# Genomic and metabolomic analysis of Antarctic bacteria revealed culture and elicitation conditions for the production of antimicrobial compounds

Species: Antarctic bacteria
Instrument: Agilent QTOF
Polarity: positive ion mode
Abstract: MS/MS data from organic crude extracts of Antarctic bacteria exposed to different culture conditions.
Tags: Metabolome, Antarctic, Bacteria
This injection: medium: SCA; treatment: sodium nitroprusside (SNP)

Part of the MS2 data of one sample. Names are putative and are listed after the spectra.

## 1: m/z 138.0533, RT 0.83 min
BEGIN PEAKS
m/z 138.054 (100) "precursor"
m/z 94.065 (73) "C6H8N+"
m/z 92.050 (54) "C6H6N+"
m/z 81.936 (36)
m/z 78.032 (27)
m/z 65.039 (20) "C5H5+"
m/z 96.079 (17)
m/z 81.053 (11)
m/z 55.934 (10)
m/z 53.038 (10) "C4H5+"
m/z 50.950 (9)
m/z 67.936 (8)
m/z 52.999 (8)
m/z 95.066 (8)
m/z 67.055 (8) "C5H7+"
m/z 93.054 (7)
m/z 96.935 (6)
m/z 86.032 (6)
END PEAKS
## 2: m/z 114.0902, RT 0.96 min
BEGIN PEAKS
m/z 114.092 (100) "precursor"
m/z 79.054 (70) "C6H7+"
m/z 69.070 (65) "C5H9+"
m/z 55.055 (52) "C4H7+"
m/z 59.072 (29)
m/z 96.081 (27) "C6H10N+"
m/z 55.020 (23)
m/z 58.066 (21) "C3H8N+"
m/z 77.040 (19)
m/z 86.058 (18)
m/z 68.050 (16) "C4H6N+"
m/z 72.081 (16) "C4H10N+"
m/z 70.065 (16) "C4H8N+"
m/z 59.930 (12)
m/z 67.055 (10) "C5H7+"
m/z 97.063 (10) "C6H9O+"
m/z 88.076 (10) "C4H10NO+"
m/z 56.050 (8) "C3H6N+"
END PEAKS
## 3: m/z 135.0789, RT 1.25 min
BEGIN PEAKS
m/z 91.055 (100) "C7H7+"
m/z 107.086 (27) "C8H11+"
m/z 105.070 (17) "C8H9+"
m/z 92.060 (16)
m/z 65.038 (12) "C5H5+"
m/z 79.054 (5) "C6H7+"
m/z 78.033 (4)
m/z 94.063 (4)
m/z 81.935 (3)
m/z 63.023 (3)
m/z 104.057 (3)
m/z 66.039 (3)
m/z 107.052 (3)
m/z 118.040 (2)
m/z 67.053 (2)
END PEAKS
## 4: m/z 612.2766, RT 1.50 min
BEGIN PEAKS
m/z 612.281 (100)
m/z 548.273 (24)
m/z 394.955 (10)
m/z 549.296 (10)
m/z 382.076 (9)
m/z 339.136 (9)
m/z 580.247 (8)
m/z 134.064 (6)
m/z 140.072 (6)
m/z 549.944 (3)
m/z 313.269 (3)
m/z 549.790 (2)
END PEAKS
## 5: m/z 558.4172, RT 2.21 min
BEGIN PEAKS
m/z 89.059 (100) "C4H9O2+"
m/z 133.084 (50) "C6H13O3+"
m/z 117.089 (30)
m/z 71.085 (28) "C5H11+"
m/z 177.111 (24) "C8H17O4+"
m/z 215.196 (24)
m/z 57.069 (23) "C4H9+"
m/z 541.391 (19) "C27H57O10+"
m/z 542.400 (15)
m/z 127.147 (13) "C9H19+"
m/z 85.100 (13) "C6H13+"
m/z 558.421 (11) "precursor"
m/z 259.227 (10) "C15H31O3+"
m/z 83.085 (8) "C6H11+"
m/z 90.065 (8)
m/z 134.090 (7)
m/z 171.177 (7)
m/z 353.208 (6)
END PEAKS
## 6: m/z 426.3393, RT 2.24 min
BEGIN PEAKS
m/z 133.085 (100) "C6H13O3+"
m/z 89.059 (99) "C4H9O2+"
m/z 133.098 (54)
m/z 71.087 (40) "C5H11+"
m/z 85.100 (38) "C6H13+"
m/z 283.172 (30) "C12H27O7+"
m/z 177.114 (21)
m/z 134.090 (16)
m/z 119.089 (15)
m/z 215.198 (15) "C13H27O2+"
m/z 127.146 (13)
m/z 409.304 (11)
m/z 57.068 (11) "C4H9+"
m/z 260.981 (10)
m/z 154.085 (9) "C8H12NO2+"
m/z 120.093 (9)
m/z 73.062 (9)
m/z 72.086 (9)
END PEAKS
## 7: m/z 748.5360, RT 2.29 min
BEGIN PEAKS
m/z 748.538 (100) "precursor"
m/z 89.060 (48) "C4H9O2+"
m/z 133.085 (30) "C6H13O3+"
m/z 731.516 (20) "C36H75O14+"
m/z 177.110 (18) "C8H17O4+"
m/z 229.217 (14) "C14H29O2+"
m/z 732.517 (12)
m/z 274.243 (12)
m/z 221.136 (10) "C10H21O5+"
m/z 71.085 (9) "C5H11+"
m/z 134.086 (8)
m/z 185.194 (7)
m/z 57.070 (7) "C4H9+"
m/z 117.092 (7)
m/z 265.165 (6) "C12H25O6+"
m/z 273.238 (6)
m/z 85.101 (5) "C6H13+"
m/z 175.132 (5) "C9H19O3+"
END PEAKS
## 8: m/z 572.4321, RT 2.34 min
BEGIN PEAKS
m/z 572.437 (100) "precursor"
m/z 556.404 (14) "C27H58NO10+"
m/z 89.060 (14) "C4H9O2+"
m/z 133.083 (9)
m/z 177.114 (7)
m/z 555.405 (6) "C28H59O10+"
m/z 221.141 (5)
m/z 379.276 (5)
m/z 57.067 (4)
m/z 415.264 (4)
m/z 361.284 (3)
m/z 175.095 (3) "C8H15O4+"
m/z 309.190 (2) "C14H29O7+"
m/z 117.092 (2) "C6H13O2+"
m/z 557.432 (2)
m/z 123.974 (2)
m/z 99.114 (2)
m/z 263.152 (2)
END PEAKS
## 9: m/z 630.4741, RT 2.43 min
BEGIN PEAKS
m/z 89.059 (100) "C4H9O2+"
m/z 133.087 (67) "C6H13O3+"
m/z 630.479 (58) "precursor"
m/z 613.444 (33)
m/z 177.110 (31)
m/z 134.088 (21)
m/z 287.253 (19)
m/z 243.233 (18) "C15H31O2+"
m/z 71.084 (12) "C5H11+"
m/z 459.283 (12) "C20H43O11+"
m/z 221.139 (12) "C10H21O5+"
m/z 614.453 (11)
m/z 222.146 (10) "C13H20NO2+"
m/z 73.064 (10) "C4H9O+"
m/z 615.461 (9)
m/z 85.103 (9)
m/z 57.071 (8)
m/z 59.050 (8) "C3H7O+"
END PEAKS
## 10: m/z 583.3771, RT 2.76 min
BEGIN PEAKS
m/z 267.193 (100)
m/z 437.325 (59)
m/z 413.249 (43)
m/z 583.379 (38) "precursor"
m/z 438.328 (32)
m/z 187.058 (32)
m/z 169.047 (21) "C6H10NaO4+"
m/z 239.161 (20)
m/z 268.197 (16)
m/z 414.251 (12)
m/z 385.219 (8)
m/z 188.057 (4)
m/z 439.335 (4) "C24H48NaO5+"
m/z 71.049 (4) "C4H7O+"
m/z 240.166 (3)
m/z 170.050 (3)
m/z 269.204 (3)
m/z 386.230 (3)
END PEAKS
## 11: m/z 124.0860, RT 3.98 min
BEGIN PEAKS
m/z 124.087 (100) "precursor"
m/z 83.060 (40) "C4H7N2+"
m/z 107.061 (17) "C6H7N2+"
m/z 66.032 (10) "C4H4N+"
m/z 80.049 (9) "C5H6N+"
m/z 57.932 (9)
m/z 84.061 (6)
m/z 84.045 (4)
m/z 97.080 (4)
m/z 79.037 (3)
m/z 51.937 (3)
m/z 93.055 (2)
m/z 98.960 (2)
m/z 96.060 (2)
END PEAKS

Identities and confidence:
1 (138.0533): Composition C7H8NO2+; not identified further. Class: Pyridines and derivatives.
2 (114.0902): Composition C6H12NO+; not identified further.
3 (135.0789): Likely formula C9H10O ([M+H]+, ion C9H11O+). Class: Benzene and substituted derivatives.
Candidates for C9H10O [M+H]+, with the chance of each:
  10% 3,4-Dimethylbenzaldehyde, Cc1ccc(C=O)cc1C
  10% 2,4-Dimethylbenzaldehyde, Cc1ccc(C=O)c(C)c1
  80% none of these
4 (612.2766): Unassigned.
5 (558.4172): Level 3: related to the [M+NH4]+ ion of Polidocanol, CCCCCCCCCCCCOCCOCCOCCOCCOCCOCCOCCOCCOCCO, with -C3H6 (-42.0470 Da). That gives C27H56O10 ([M+NH4]+). The link is tentative.
6 (426.3393): Composition C21H48NO7+; not identified further. Class: Organooxygen compounds. Confidence 0.98.
7 (748.5360): Likely formula C36H74O14 ([M+NH4]+, ion C36H78NO14+). Class: Organooxygen compounds. Confidence 0.91.
Candidates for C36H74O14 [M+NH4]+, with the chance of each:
  46% CCCCCCCCCCOCCOCCOCCOCCOCCOCCOCCOCCOCCOCCOCCOCCOCCO
  54% none of these
8 (572.4321): Composition C28H62NO10+; not identified further. Class: Organooxygen compounds. Confidence 0.97.
9 (630.4741): Composition C31H68NO11+; not identified further. Class: Organooxygen compounds. Confidence 0.94.
10 (583.3771): Likely formula C30H56O9 ([M+Na]+, ion C30H56NaO9+). Class: Fatty Acyls.
Candidates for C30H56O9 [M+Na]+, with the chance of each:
  14% CCCCCCCCCCCC(CC(=O)OC(CCCCCCC)CC(=O)O)OC1OC(C)C(O)C(O)C1O
  13% CCCCCCCCCC(CC(=O)O)OC(=O)CC(CCCCCCCCC)OC1OC(C)C(O)C(O)C1O
  3% CCCCCCCCCCCC(CC(=O)O)OC(=O)CC(CCCCCCC)OC1OC(C)C(O)C(O)C1O (in silico)
  70% none of these
11 (124.0860): Composition C6H10N3+; not identified further.
